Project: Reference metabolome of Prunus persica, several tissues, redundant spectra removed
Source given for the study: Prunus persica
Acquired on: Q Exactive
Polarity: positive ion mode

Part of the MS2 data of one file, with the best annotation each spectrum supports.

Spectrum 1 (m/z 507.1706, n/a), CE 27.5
(89.0390, 4) = C7H5+
(117.0336, 7) = C8H5O+
(135.0439, 20) = C8H7O2+
(145.0284, 14) = C9H5O2+
(163.0387, 100) = C9H7O3+
Assignment: The ion is C21H31O14+.

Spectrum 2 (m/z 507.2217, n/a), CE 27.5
(53.0394, 4) = C4H5+
(67.0549, 5) = C5H7+
(69.0341, 12) = C4H5O+
(79.0548, 10) = C6H7+
(81.0340, 15) = C5H5O+
(81.0703, 7) = C6H9+
(85.0288, 12) = C4H5O2+
(91.0545, 7) = C7H7+
(93.0702, 9) = C7H9+
(95.0494, 10) = C6H7O+
(95.0857, 5) = C7H11+
(97.0286, 9) = C5H5O2+
(105.0337, 100) = C7H5O+
(105.0701, 7) = C8H9+
(107.0856, 6) = C8H11+
(109.0285, 8) = C6H5O2+
(109.0649, 8) = C7H9O+
(109.1014, 7) = C8H13+
(119.0854, 5) = C9H11+
(121.0648, 8) = C8H9O+
(123.0440, 10) = C7H7O2+
(127.0389, 4) = C6H7O3+
(137.0959, 32) = C9H13O+
(149.0595, 16) = C9H9O2+
(205.1220, 10) = C13H17O2+
(223.1320, 6)
(249.0747, 11)
(267.0859, 10) = C13H15O6+
Assignment: The ion is C26H35O10+.

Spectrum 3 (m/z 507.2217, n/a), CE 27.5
(53.0394, 4) = C4H5+
(67.0549, 5) = C5H7+
(69.0341, 12) = C4H5O+
(79.0548, 10) = C6H7+
(81.0340, 15) = C5H5O+
(81.0703, 7) = C6H9+
(85.0288, 12) = C4H5O2+
(91.0545, 7) = C7H7+
(93.0702, 9) = C7H9+
(95.0494, 10) = C6H7O+
(95.0857, 5) = C7H11+
(97.0286, 9) = C5H5O2+
(105.0337, 100) = C7H5O+
(105.0701, 7) = C8H9+
(107.0856, 6) = C8H11+
(109.0285, 8) = C6H5O2+
(109.0649, 8) = C7H9O+
(109.1014, 7) = C8H13+
(119.0854, 5) = C9H11+
(121.0648, 8) = C8H9O+
(123.0440, 10) = C7H7O2+
(127.0389, 4) = C6H7O3+
(137.0959, 32) = C9H13O+
(149.0595, 16) = C9H9O2+
(205.1220, 10) = C13H17O2+
(223.1320, 6)
(249.0747, 11)
(267.0859, 10) = C13H15O6+
Assignment: The ion is C26H35O10+.

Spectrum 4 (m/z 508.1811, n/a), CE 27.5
(81.0703, 4) = C6H9+
(89.0390, 7) = C7H5+
(93.0703, 3)
(117.0335, 32) = C8H5O+
(145.0282, 81) = C9H5O2+
(149.0596, 12) = C9H9O2+
(177.0543, 100) = C10H9O3+
Assignment: Ion C24H30NO11+, likely [M+NH4]+ of C24H26O11; structure open.
Chance of each structure for C24H26O11 [M+NH4]+: COc1cc(C=CC(=O)OCC2OC(Oc3ccc(C=O)cc3OC)C(O)C(O)C2O)ccc1O: 0.07; COc1cc(C=CC(=O)OCC2OC(OC(C(=O)O)c3ccccc3)C(O)C(O)C2O)ccc1O (in silico): 0.05; something else: 0.88

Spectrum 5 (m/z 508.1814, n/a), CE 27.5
(69.0342, 7) = C4H5O+
(81.0340, 9) = C5H5O+
(81.0703, 5) = C6H9+
(85.0289, 8) = C4H5O2+
(85.0652, 3)
(89.0390, 5) = C7H5+
(93.0702, 3)
(95.0858, 3)
(97.0286, 5) = C5H5O2+
(105.0337, 6) = C7H5O+
(105.0701, 4)
(109.0287, 8) = C6H5O2+
(117.0336, 19) = C8H5O+
(127.0387, 4) = C6H7O3+
(145.0283, 73) = C9H5O2+
(149.0596, 8) = C9H9O2+
(177.0543, 100) = C10H9O3+
(303.0492, 5) = C15H11O7+
(304.0526, 4)
(321.0958, 5)
(339.1067, 7) = C16H19O8+
Assignment: Ion C24H30NO11+, likely [M+NH4]+ of C24H26O11; structure open.
Chance of each structure for C24H26O11 [M+NH4]+: COc1cc(C=CC(=O)OCC2OC(Oc3ccc(C=O)cc3OC)C(O)C(O)C2O)ccc1O: 0.07; COc1cc(C=CC(=O)OCC2OC(OC(C(=O)O)c3ccccc3)C(O)C(O)C2O)ccc1O (in silico): 0.05; something else: 0.88

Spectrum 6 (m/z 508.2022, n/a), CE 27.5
(69.0341, 9) = C4H5O+
(81.0340, 6) = C5H5O+
(85.0288, 21) = C4H5O2+
(91.0545, 3)
(93.0703, 6) = C7H9+
(97.0286, 8) = C5H5O2+
(103.0543, 4)
(105.0338, 7) = C7H5O+
(107.0493, 41) = C7H7O+
(108.0812, 4) = C7H10N+
(109.0287, 5) = C6H5O2+
(119.0494, 5) = C8H7O+
(120.0808, 14) = C8H10N+
(122.0961, 3)
(126.0914, 5) = C7H12NO+
(127.0389, 8) = C6H7O3+
(138.0912, 19) = C8H12NO+
(145.0491, 3)
(147.0438, 9) = C9H7O2+
(148.0754, 58) = C9H10NO+
(149.0595, 6) = C9H9O2+
(163.0386, 8) = C9H7O3+
(165.0907, 7) = C10H13O2+
(166.0858, 100) = C9H12NO2+
(213.0914, 4) = C14H13O2+
(311.1122, 7) = C15H19O7+
(328.1384, 12) = C15H22NO7+
(346.1479, 4)
Assignment: Ion C21H34NO13+, likely [M+H]+ of C21H33NO13; structure open.

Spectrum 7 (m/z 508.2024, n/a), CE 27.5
(55.0187, 5) = C3H3O+
(57.0343, 7) = C3H5O+
(61.0291, 10) = C2H5O2+
(69.0341, 28) = C4H5O+
(73.0290, 5) = C3H5O2+
(81.0339, 11) = C5H5O+
(85.0289, 81) = C4H5O2+
(91.0546, 7) = C7H7+
(93.0704, 6) = C7H9+
(97.0286, 26) = C5H5O2+
(99.0445, 6) = C5H7O2+
(103.0546, 9) = C8H7+
(107.0493, 62) = C7H7O+
(109.0286, 8) = C6H5O2+
(119.0490, 10) = C8H7O+
(121.0648, 48) = C8H9O+
(127.0389, 23) = C6H7O3+
(133.0648, 6) = C9H9O+
(145.0496, 16) = C6H9O4+
(145.0647, 5) = C10H9O+
(147.0440, 8) = C9H7O2+
(149.0596, 100) = C9H9O2+
(161.0589, 6)
(167.0704, 5) = C9H11O3+
(213.0909, 8) = C14H13O2+
(281.1010, 18)
(293.1012, 6)
(311.1148, 6)
Assignment: Ion C21H34NO13+, likely [M+NH4]+ of C21H30O13; structure open.

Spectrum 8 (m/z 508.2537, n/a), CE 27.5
(55.0550, 14) = C4H7+
(67.0549, 15) = C5H7+
(69.0705, 38) = C5H9+
(79.0548, 14) = C6H7+
(81.0340, 11) = C5H5O+
(81.0703, 47) = C6H9+
(83.0860, 12) = C6H11+
(85.0289, 21) = C4H5O2+
(91.0546, 13) = C7H7+
(93.0702, 22) = C7H9+
(95.0858, 31) = C7H11+
(105.0337, 87) = C7H5O+
(105.0700, 20) = C8H9+
(107.0857, 20) = C8H11+
(109.1014, 15) = C8H13+
(119.0856, 33) = C9H11+
(121.1011, 14) = C9H13+
(123.0439, 15) = C7H7O2+
(123.1168, 27) = C9H15+
(133.0645, 11) = C9H9O+
(133.1011, 11) = C10H13+
(145.1009, 26) = C11H13+
(147.1166, 37) = C11H15+
(149.1326, 9) = C11H17+
(189.1270, 100) = C13H17O+
(267.0854, 26)
(297.2780, 11)
(309.2778, 16)
Assignment: Ion C26H38NO9+, likely [M+NH4]+ of C26H34O9; structure open.
